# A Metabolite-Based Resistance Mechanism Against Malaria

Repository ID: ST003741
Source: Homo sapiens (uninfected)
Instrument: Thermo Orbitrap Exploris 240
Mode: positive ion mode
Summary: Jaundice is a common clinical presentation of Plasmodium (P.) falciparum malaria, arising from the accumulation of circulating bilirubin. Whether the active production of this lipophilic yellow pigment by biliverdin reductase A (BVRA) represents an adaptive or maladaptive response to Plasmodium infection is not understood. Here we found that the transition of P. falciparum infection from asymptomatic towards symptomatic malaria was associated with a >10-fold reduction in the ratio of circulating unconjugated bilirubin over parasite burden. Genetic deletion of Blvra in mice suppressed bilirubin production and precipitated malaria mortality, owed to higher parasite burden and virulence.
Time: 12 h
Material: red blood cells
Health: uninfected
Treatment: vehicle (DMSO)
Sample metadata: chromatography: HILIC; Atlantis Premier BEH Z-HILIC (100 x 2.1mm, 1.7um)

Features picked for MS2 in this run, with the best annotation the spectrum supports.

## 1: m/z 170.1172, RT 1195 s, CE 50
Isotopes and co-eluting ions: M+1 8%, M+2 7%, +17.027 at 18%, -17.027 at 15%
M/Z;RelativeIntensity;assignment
107.085;100;C8H11+ loss of CH5NO2
97.102;89;C7H13+ loss of C2H3NO2
156.026;86;
Call: Ion formula C9H16NO2+; adduct and structure open. (p = 0.99)

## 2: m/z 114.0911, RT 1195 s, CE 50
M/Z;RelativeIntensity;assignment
44.049;100;C2H6N+ loss of C4H6O
114.092;13;C6H12NO+ (precursor)
86.071;10;
72.081;9;C4H10N+ loss of C2H2O
68.050;5;C4H6N+ loss of C2H6O
43.018;5;C2H3O+ loss of C4H9N
105.077;5;
47.075;4;
Call: Ion formula C6H12NO+; adduct and structure open. (p = 0.97)

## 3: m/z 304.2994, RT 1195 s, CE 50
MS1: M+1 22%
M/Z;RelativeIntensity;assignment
91.054;100;C7H7+
304.300;73;C21H38N+ (precursor)
58.065;34;C3H8N+
212.237;22;C14H30N+ loss of C7H8
Call: Benzododecinium, CCCCCCCCCCCC[N+](C)(C)Cc1ccccc1 or a close isomer (C21H38N, [M]+). (p = 0.97).
Possible structures for C21H38N [M]+ (probability): Benzododecinium, CCCCCCCCCCCC[N+](C)(C)Cc1ccccc1: 0.97; not listed: 0.03

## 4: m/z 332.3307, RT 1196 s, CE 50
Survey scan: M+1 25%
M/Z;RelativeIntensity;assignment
91.054;100;C7H7+
332.331;63;C23H42N+ (precursor)
58.065;42;C3H8N+
240.269;25;C16H34N+ loss of C7H8
Call: Benzyl-dimethyl-tetradecylammonium, CCCCCCCCCCCCCC[N+](C)(C)Cc1ccccc1 or a close isomer (C23H42N, [M]+). (p = 0.97).
Possible structures for C23H42N [M]+ (probability): Benzyl-dimethyl-tetradecylammonium, CCCCCCCCCCCCCC[N+](C)(C)Cc1ccccc1: 0.97; not listed: 0.03

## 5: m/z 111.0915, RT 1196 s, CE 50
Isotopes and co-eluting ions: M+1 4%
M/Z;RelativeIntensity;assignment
111.092;100;C6H11N2+ (precursor)
70.065;21;C4H8N+ loss of C2H3N
46.981;2;
61.079;2;
Call: Ion formula C6H11N2+; adduct and structure open. (p = 0.99)

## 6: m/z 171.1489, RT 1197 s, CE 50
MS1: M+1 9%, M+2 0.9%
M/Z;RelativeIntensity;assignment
46.065;100;C2H8N+ loss of C7H11NO
72.045;90;C3H6NO+ loss of C6H13N
83.086;47;C6H11+ from *C1CCCCC1
89.071;43;C3H9N2O+ loss of C6H10
171.150;43;C9H19N2O+ (precursor)
55.054;34;C4H7+ loss of C5H12N2O
100.113;28;C6H14N+ from *NC1CCCCC1
94.003;23;
77.944;23;
Call: 3-Cyclohexyl-1,1-dimethylurea, CN(C)C(=O)NC1CCCCC1; C9H18N2O, [M+H]+. No standard was run. Likely class: Organic carbonic acids and derivatives. (p = 0.91).
Possible structures for C9H18N2O [M+H]+ (probability): 3-Cyclohexyl-1,1-dimethylurea, CN(C)C(=O)NC1CCCCC1: 0.91; not listed: 0.09

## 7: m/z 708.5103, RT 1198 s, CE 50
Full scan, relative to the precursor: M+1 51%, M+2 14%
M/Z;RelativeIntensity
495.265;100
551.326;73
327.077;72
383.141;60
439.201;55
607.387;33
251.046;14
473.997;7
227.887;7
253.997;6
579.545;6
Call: Not annotated.

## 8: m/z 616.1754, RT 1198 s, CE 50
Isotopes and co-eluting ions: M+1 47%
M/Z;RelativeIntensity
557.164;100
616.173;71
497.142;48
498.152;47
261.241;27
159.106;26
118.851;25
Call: No confident match or formula.

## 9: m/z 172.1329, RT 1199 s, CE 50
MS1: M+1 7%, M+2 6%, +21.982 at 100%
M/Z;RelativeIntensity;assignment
67.054;100;C5H7+ loss of C4H11NO2
109.101;57;C8H13+ loss of CH5NO2
65.980;28;
91.942;25;
126.101;24;
141.104;23;
Call: Ion formula C9H18NO2+; adduct and structure open. (p = 1.00)

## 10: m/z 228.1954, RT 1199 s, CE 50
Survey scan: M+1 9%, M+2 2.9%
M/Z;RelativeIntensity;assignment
95.086;100;C7H11+ loss of C6H15NO2
55.054;69;C4H7+ loss of C9H19NO2
80.966;54;
81.070;49;C6H9+ loss of C7H17NO2
Call: Ion formula C13H26NO2+; adduct and structure open. (p = 1.00).
Possible structures for C13H22O2 [M+NH4]+ (probability): Neryl propionate, CCC(=O)OCC=C(C)CCC=C(C)C: 0.35; not listed: 0.65

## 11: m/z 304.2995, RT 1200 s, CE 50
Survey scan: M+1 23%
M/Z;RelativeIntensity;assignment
91.054;100;C7H7+
304.300;68;C21H38N+ (precursor)
58.065;32;C3H8N+
212.237;24;C14H30N+ loss of C7H8
Call: Benzododecinium, CCCCCCCCCCCC[N+](C)(C)Cc1ccccc1 or a close isomer (C21H38N, [M]+). (p = 0.97).
Possible structures for C21H38N [M]+ (probability): Benzododecinium, CCCCCCCCCCCC[N+](C)(C)Cc1ccccc1: 0.97; not listed: 0.03
